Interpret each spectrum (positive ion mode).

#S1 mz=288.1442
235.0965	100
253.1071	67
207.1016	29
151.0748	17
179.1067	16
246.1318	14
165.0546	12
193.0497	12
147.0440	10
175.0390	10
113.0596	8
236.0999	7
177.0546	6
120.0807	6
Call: C13H22NO6+; most likely C13H18O6 as [M+NH4]+. No structure assigned. Retention 3.1 min.
Peak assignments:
- 113.0596: C6H9O2+ (loss of C7H13NO4)
- 147.0440: C9H7O2+ (loss of C4H15NO4)
- 151.0748: C9H11O2+ (loss of C4H11NO4)
- 175.0390: C10H7O3+ (loss of C3H15NO3)
- 177.0546: C10H9O3+ (loss of C3H13NO3)
- 179.1067: C11H15O2+ (loss of C2H7NO4)
- 193.0497: C10H9O4+ (loss of C3H13NO2)
- 207.1016: C12H15O3+ (loss of CH7NO3)
- 235.0965: C13H15O4+ (loss of 2 H2O + NH3)
- 253.1071: C13H17O5+ (loss of H2O + NH3)

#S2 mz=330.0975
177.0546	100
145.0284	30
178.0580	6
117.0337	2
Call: [M+H]+ of N-Feruloyl-5-hydroxyanthranilic acid (C17H15NO6); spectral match. N(C(=O)C=Cc1ccc(O)c(OC)c1)c1ccc(O)cc1C(=O)O. Retention 4.0 min.
Peak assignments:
- 117.0337: C8H5O+
- 145.0284: C9H5O2+ (loss of C8H11NO4)
- 177.0546: C10H9O3+ feruloyl acylium

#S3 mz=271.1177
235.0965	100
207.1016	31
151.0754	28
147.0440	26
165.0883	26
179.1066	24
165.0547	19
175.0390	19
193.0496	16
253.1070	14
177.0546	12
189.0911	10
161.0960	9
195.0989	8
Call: C13H19O6+; most likely C13H18O6 as [M+H]+. No structure assigned. Retention 3.1 min.
Peak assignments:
- 147.0440: C9H7O2+ (loss of C4H12O4)
- 151.0754: C9H11O2+ (loss of C4H8O4)
- 161.0960: C11H13O+ (loss of C2H6O5)
- 165.0547: C9H9O3+ (loss of C4H10O3)
- 175.0390: C10H7O3+ (loss of C3H12O3)
- 177.0546: C10H9O3+ (loss of C3H10O3)
- 179.1066: C11H15O2+ (loss of C2H4O4)
- 189.0911: C12H13O2+ (loss of CH6O4)
- 193.0496: C10H9O4+ (loss of C3H10O2)
- 207.1016: C12H15O3+ (loss of CH2O2 + H2O)
- 235.0965: C13H15O4+ (loss of 2 H2O)
- 253.1070: C13H17O5+ (loss of H2O)

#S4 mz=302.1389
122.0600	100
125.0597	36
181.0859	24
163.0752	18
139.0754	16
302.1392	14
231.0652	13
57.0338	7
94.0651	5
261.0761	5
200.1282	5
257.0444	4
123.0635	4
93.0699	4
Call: Best formula C17H19NO4 as [M+H]+; not identified further. Retention 3.9 min.
Peak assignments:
- 57.0338: C3H5O+
- 94.0651: C6H8N+
- 122.0600: C7H8NO+ (loss of C10H12O3)
- 125.0597: C7H9O2+ (loss of C10H11NO2)
- 139.0754: C8H11O2+ (loss of C9H9NO2)
- 163.0752: C10H11O2+ (loss of C7H9NO2)
- 181.0859: C10H13O3+ (loss of C7H7NO)
- 231.0652: C13H11O4+ (loss of C4H9N)
- 302.1392: precursor

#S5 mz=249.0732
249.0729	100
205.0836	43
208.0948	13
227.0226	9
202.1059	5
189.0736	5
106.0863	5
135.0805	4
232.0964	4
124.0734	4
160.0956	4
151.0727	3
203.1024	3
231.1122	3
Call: C11H14NaO5+; most likely C11H14O5 as [M+Na]+. No structure assigned. Retention 3.2 min.
Peak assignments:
- 135.0805: C9H11O+ (loss of C2H3NaO4)
- 151.0727: C7H12NaO2+ (loss of C4H2O3)
- 205.0836: C10H14NaO3+ (loss of CO2)
- 249.0729: precursor

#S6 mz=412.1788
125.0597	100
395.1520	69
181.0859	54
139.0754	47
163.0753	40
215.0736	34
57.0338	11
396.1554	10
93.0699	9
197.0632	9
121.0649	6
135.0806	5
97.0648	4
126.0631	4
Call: C20H30NO6S+; most likely C20H26O6S as [M+NH4]+. No structure assigned. Retention 3.7 min.
Peak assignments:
- 57.0338: C3H5O+
- 93.0699: C7H9+
- 97.0648: C6H9O+
- 121.0649: C8H9O+
- 125.0597: C7H9O2+
- 135.0806: C9H11O+
- 139.0754: C8H11O2+
- 163.0753: C10H11O2+
- 181.0859: C10H13O3+
- 197.0632: C10H13O2S+
- 215.0736: C10H15O3S+ (loss of C10H15NO3)
- 395.1520: C20H27O6S+ (loss of NH3)

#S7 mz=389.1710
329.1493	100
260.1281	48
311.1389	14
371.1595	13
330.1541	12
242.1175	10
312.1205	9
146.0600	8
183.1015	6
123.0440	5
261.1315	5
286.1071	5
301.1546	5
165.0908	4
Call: C20H25N2O6+; most likely C20H24N2O6 as [M+H]+. No structure assigned. Retention 3.3 min.
Peak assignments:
- 123.0440: C7H7O2+
- 146.0600: C9H8NO+
- 183.1015: C10H15O3+
- 242.1175: C15H16NO2+ (loss of C5H9NO4)
- 260.1281: C15H18NO3+ (loss of C5H7NO3)
- 286.1071: C16H16NO4+ (loss of C4H9NO2)
- 301.1546: C17H21N2O3+ (loss of C3H4O3)
- 311.1389: C18H19N2O3+ (loss of C2H6O3)
- 329.1493: C18H21N2O4+ (loss of C2H4O2)
- 371.1595: C20H23N2O5+ (loss of H2O)

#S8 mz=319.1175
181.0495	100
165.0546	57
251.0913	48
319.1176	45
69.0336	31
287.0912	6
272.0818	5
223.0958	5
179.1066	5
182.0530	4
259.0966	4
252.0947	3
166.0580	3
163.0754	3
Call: [M+H]+ of Dechlorogriseofulvin (C17H18O6); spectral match. COC1=CC(=O)CC(C)C12Oc1cc(OC)cc(OC)c1C2=O. Retention 4.5 min.
Peak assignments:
- 69.0336: C4H5O+
- 163.0754: C10H11O2+ (loss of C7H8O4)
- 165.0546: C9H9O3+ (loss of C8H10O3)
- 181.0495: C9H9O4+ (loss of C8H10O2)
- 223.0958: C12H15O4+ (loss of C5H4O2)
- 251.0913: C13H15O5+ (loss of C4H4O)
- 259.0966: C15H15O4+ (loss of C2H4O2)
- 287.0912: C16H15O5+ (loss of CH4O)
- 319.1176: precursor

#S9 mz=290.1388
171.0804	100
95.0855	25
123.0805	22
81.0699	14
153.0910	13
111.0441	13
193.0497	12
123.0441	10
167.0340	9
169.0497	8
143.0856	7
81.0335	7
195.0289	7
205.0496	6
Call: Ion formula C16H20NO4+; adduct and structure open. Retention 4.5 min.
Peak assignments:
- 81.0335: C5H5O+
- 81.0699: C6H9+
- 95.0855: C7H11+ (loss of C9H9NO4)
- 111.0441: C6H7O2+ (loss of C10H13NO2)
- 123.0441: C7H7O2+ (loss of C9H13NO2)
- 123.0805: C8H11O+ (loss of C8H9NO3)
- 143.0856: C11H11+ (loss of C5H9NO4)
- 153.0910: C9H13O2+ (loss of C7H7NO2)
- 167.0340: C8H7O4+ (loss of C8H13N)
- 169.0497: C8H9O4+ (loss of C8H11N)
- 171.0804: C12H11O+ (loss of C4H9NO3)
- 193.0497: C10H9O4+ (loss of C6H11N)
- 205.0496: C11H9O4+ (loss of C5H11N)

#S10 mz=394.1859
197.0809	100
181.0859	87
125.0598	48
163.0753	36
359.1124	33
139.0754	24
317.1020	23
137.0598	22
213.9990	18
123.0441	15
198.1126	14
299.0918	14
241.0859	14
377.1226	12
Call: C20H28NO7+; most likely C20H24O7 as [M+NH4]+. No structure assigned. Retention 4.2 min.
Peak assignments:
- 123.0441: C7H7O2+
- 125.0598: C7H9O2+
- 137.0598: C8H9O2+
- 139.0754: C8H11O2+
- 163.0753: C10H11O2+
- 181.0859: C10H13O3+
- 197.0809: C10H13O4+ (loss of C10H15NO3)
- 198.1126: C10H16NO3+ (loss of C10H12O4)
- 213.9990: C7H4NO7+ (loss of C13H24)
- 299.0918: C17H15O5+ (loss of C3H13NO2)
- 317.1020: C17H17O6+ (loss of C3H11NO)

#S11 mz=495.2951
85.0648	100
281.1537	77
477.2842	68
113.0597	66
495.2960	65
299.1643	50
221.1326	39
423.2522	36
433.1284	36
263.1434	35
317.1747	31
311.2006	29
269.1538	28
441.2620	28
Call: C27H43O8+; most likely C27H42O8 as [M+H]+. No structure assigned. Retention 4.3 min.
Peak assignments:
- 85.0648: C5H9O+
- 113.0597: C6H9O2+
- 221.1326: C17H17+
- 263.1434: C19H19O+
- 269.1538: C18H21O2+
- 317.1747: C19H25O4+ (loss of C8H18O4)
- 423.2522: C27H35O4+ (loss of H8O4)
- 477.2842: C27H41O7+ (loss of H2O)
- 495.2960: precursor

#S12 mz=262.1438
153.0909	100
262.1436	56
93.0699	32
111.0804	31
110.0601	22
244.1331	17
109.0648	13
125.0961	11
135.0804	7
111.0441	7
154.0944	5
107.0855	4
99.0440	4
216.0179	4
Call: Ion formula C15H20NO3+; adduct and structure open. Retention 4.3 min.
Peak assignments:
- 93.0699: C7H9+ (loss of C8H11NO3)
- 109.0648: C7H9O+ (loss of C8H11NO2)
- 110.0601: C6H8NO+ (loss of C9H12O2)
- 111.0441: C6H7O2+ (loss of C9H13NO)
- 111.0804: C7H11O+ (loss of C8H9NO2)
- 125.0961: C8H13O+ (loss of C7H7NO2)
- 135.0804: C9H11O+ (loss of C6H9NO2)
- 153.0909: C9H13O2+ (loss of C6H7NO)
- 244.1331: C15H18NO2+ (loss of H2O)
- 262.1436: precursor

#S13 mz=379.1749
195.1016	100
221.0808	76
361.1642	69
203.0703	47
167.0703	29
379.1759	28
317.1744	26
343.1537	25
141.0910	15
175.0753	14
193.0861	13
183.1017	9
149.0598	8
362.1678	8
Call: C20H27O7+; most likely C20H26O7 as [M+H]+. No structure assigned. Retention 4.6 min.
Peak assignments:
- 141.0910: C8H13O2+
- 149.0598: C9H9O2+
- 167.0703: C9H11O3+
- 175.0753: C11H11O2+
- 183.1017: C10H15O3+ (loss of C10H12O4)
- 193.0861: C11H13O3+ (loss of C9H14O4)
- 195.1016: C11H15O3+ (loss of C9H12O4)
- 203.0703: C12H11O3+ (loss of C8H16O4)
- 221.0808: C12H13O4+ (loss of C8H14O3)
- 317.1744: C19H25O4+ (loss of CH2O3)
- 343.1537: C20H23O5+ (loss of 2 H2O)
- 361.1642: C20H25O6+ (loss of H2O)
- 379.1759: precursor

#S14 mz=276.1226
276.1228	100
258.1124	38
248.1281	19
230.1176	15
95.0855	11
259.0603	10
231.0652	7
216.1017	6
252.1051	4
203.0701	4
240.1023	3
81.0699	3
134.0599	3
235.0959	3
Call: C15H18NO4+; most likely C15H17NO4 as [M+H]+. No structure assigned. Retention 3.7 min.
Peak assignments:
- 81.0699: C6H9+ (loss of C9H9NO4)
- 95.0855: C7H11+ (loss of C8H7NO4)
- 134.0599: C8H8NO+ (loss of C7H10O3)
- 203.0701: C12H11O3+ (loss of C3H7NO)
- 216.1017: C13H14NO2+ (loss of C2H4O2)
- 230.1176: C14H16NO2+ (loss of CH2O2)
- 231.0652: C13H11O4+ (loss of C2H7N)
- 235.0959: C13H15O4+ (loss of C2H3N)
- 240.1023: C15H14NO2+ (loss of 2 H2O)
- 248.1281: C14H18NO3+ (loss of CO)
- 258.1124: C15H16NO3+ (loss of H2O)
- 276.1228: precursor

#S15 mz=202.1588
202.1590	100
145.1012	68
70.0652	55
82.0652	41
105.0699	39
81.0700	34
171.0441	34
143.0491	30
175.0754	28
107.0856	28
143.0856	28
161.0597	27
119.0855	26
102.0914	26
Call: Ion formula C14H20N+; adduct and structure open. Retention 4.5 min.
Peak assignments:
- 70.0652: C4H8N+ (loss of C10H12)
- 81.0700: C6H9+ (loss of C8H11N)
- 82.0652: C5H8N+ (loss of C9H12)
- 105.0699: C8H9+ (loss of C6H11N)
- 107.0856: C8H11+ (loss of C6H9N)
- 119.0855: C9H11+ (loss of C5H9N)
- 143.0856: C11H11+ (loss of C3H9N)
- 145.1012: C11H13+ (loss of C3H7N)
- 202.1590: precursor

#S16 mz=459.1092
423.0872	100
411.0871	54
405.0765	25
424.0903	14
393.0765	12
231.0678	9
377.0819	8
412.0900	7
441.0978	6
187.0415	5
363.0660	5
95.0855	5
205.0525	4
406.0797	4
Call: Formula C17H12F2N10O4 ([M+H]+), rings plus double bonds: 16. No structure assigned. Retention 3.5 min.
Peak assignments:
- 187.0415: C9H4FN4+
- 231.0678: C11H8FN4O+
- 377.0819: C16H7F2N10+ (loss of CH6O4)
- 393.0765: C16H7F2N10O+ (loss of CH6O3)
- 405.0765: C17H7F2N10O+ (loss of 3 H2O)
- 411.0871: C16H9F2N10O2+ (loss of CH4O2)
- 423.0872: C17H9F2N10O2+ (loss of 2 H2O)
- 441.0978: C17H11F2N10O3+ (loss of H2O)

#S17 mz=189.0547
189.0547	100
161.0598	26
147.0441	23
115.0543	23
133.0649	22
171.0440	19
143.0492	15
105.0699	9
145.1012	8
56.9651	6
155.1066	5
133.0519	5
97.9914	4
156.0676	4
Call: Ion formula C11H9O3+; adduct and structure open. Retention 4.0 min.
Peak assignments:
- 105.0699: C8H9+ (loss of C3O3)
- 115.0543: C9H7+ (loss of C2H2O3)
- 133.0649: C9H9O+ (loss of C2O2)
- 143.0492: C10H7O+ (loss of CH2O2)
- 147.0441: C9H7O2+ (loss of C2H2O)
- 161.0598: C10H9O2+ (loss of CO)
- 171.0440: C11H7O2+ (loss of H2O)
- 189.0547: precursor

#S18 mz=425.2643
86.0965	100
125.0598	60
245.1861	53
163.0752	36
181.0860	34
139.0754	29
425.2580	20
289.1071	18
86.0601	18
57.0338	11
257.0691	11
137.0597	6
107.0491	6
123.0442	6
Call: Ion C22H37N2O6+; neutral C22H36N2O6, RDBE 6; structure open. Retention 3.8 min.
Peak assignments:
- 57.0338: C3H5O+
- 86.0601: C4H8NO+
- 86.0965: C5H12N+
- 107.0491: C7H7O+
- 123.0442: C7H7O2+
- 125.0598: C7H9O2+
- 137.0597: C8H9O2+
- 139.0754: C8H11O2+
- 163.0752: C10H11O2+
- 181.0860: C10H13O3+
- 245.1861: C12H25N2O3+ (loss of C10H12O3)

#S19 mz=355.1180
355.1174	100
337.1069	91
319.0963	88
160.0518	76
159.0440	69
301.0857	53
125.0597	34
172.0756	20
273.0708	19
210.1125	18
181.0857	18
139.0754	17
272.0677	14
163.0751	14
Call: Ion formula C20H19O6+; adduct and structure open. Retention 4.0 min.
Peak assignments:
- 125.0597: C7H9O2+
- 139.0754: C8H11O2+
- 159.0440: C10H7O2+ (loss of C10H12O4)
- 160.0518: C10H8O2+•
- 163.0751: C10H11O2+ (loss of C10H8O4)
- 181.0857: C10H13O3+ (loss of C10H6O3)
- 272.0677: C15H12O5+•
- 301.0857: C20H13O3+ (loss of 3 H2O)
- 319.0963: C20H15O4+ (loss of 2 H2O)
- 337.1069: C20H17O5+ (loss of H2O)
- 355.1174: precursor

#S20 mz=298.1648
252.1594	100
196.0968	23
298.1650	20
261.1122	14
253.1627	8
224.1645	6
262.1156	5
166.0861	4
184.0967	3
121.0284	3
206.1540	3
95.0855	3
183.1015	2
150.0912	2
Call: C15H24NO5+; most likely C15H23NO5 as [M+H]+. No structure assigned. Retention 3.9 min.
Peak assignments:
- 166.0861: C9H12NO2+ (loss of C6H12O3)
- 196.0968: C10H14NO3+ (loss of C5H10O2)
- 224.1645: C13H22NO2+ (loss of C2H2O3)
- 252.1594: C14H22NO3+ (loss of CH2O2)
- 298.1650: precursor

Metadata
Organism or sample type: Alternaria
MS platform: Q Exactive
Study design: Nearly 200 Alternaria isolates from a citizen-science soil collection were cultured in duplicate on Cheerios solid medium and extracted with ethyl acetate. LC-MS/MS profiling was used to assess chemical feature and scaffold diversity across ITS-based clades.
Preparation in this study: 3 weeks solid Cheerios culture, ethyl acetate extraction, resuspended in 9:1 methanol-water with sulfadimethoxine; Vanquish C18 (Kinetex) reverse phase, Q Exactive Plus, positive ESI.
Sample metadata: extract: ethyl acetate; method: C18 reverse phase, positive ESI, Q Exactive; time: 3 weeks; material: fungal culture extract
Title: Chemical and Genetic Fungal Diversity
Accession: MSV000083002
